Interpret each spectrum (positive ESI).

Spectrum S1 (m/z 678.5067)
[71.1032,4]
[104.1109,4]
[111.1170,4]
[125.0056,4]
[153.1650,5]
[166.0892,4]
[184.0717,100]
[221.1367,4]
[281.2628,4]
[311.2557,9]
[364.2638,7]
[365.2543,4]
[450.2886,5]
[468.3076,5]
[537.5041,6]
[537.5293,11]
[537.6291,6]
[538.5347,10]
phosphatidylcholine; PC 28:0; C36H72NO8P; [M+H]+. RT = 8.9 min.
Peak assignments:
- m/z 111.1170 C8H15+
- m/z 311.2557 C19H35O3+
- m/z 364.2638 C25H34NO+
- m/z 468.3076 C22H47NO7P+

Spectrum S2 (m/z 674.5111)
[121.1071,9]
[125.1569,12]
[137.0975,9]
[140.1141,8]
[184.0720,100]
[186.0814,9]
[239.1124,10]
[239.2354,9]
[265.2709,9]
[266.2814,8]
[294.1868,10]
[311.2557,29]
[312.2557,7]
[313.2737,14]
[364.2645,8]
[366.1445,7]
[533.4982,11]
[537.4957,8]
Level 4: C37H73NO7P+. RT = 9.0 min.
Peak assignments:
- m/z 239.2354 C16H31O+
- m/z 266.2814 C18H36N+
- m/z 311.2557 C19H35O3+
- m/z 313.2737 C19H37O3+
- m/z 364.2645 C25H34NO+

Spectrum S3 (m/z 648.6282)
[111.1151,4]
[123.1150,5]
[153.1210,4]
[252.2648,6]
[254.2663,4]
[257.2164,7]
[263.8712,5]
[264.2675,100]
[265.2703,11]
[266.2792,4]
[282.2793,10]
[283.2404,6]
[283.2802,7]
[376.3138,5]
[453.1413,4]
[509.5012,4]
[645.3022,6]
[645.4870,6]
Cer 18:1;O2/24:1, C42H81NO3, [M+H]+; ceramide by its class-specific fragments. RT = 9.3 min.
Peak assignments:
- m/z 264.2675 C18H34N+
- m/z 282.2793 C18H36NO+
- m/z 283.2404 C21H31+

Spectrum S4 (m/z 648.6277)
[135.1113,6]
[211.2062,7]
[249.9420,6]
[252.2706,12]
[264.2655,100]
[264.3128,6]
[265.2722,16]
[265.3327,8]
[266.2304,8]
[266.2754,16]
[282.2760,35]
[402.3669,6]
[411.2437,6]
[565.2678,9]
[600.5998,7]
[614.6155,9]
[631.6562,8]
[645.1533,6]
Fragments are those of a ceramide. Mass fits Cer 18:1;O2/24:1, C42H81NO3, as [M+H]+. RT = 9.4 min.
Peak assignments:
- m/z 211.2062 C14H27O+

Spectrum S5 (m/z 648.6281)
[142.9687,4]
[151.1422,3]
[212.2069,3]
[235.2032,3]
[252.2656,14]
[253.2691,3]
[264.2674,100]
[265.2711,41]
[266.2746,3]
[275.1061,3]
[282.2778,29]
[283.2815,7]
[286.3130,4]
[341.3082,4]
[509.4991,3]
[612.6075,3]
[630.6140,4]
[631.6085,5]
ceramide; Cer 18:1;O2/24:1; C42H81NO3; [M+H]+. RT = 9.6 min.
Peak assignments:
- m/z 264.2674 C18H34N+
- m/z 282.2778 C18H36NO+
- m/z 630.6140 C42H80NO2+ (loss of H2O)

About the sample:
Sample origin: Homo sapiens
Acquired on: maXis
Sample: treatment: uncultured sputum; clinical group: cystic fibrosis; material: cystic fibrosis sputum
Title: WinCF pH Experiment Dec 2015
Accession: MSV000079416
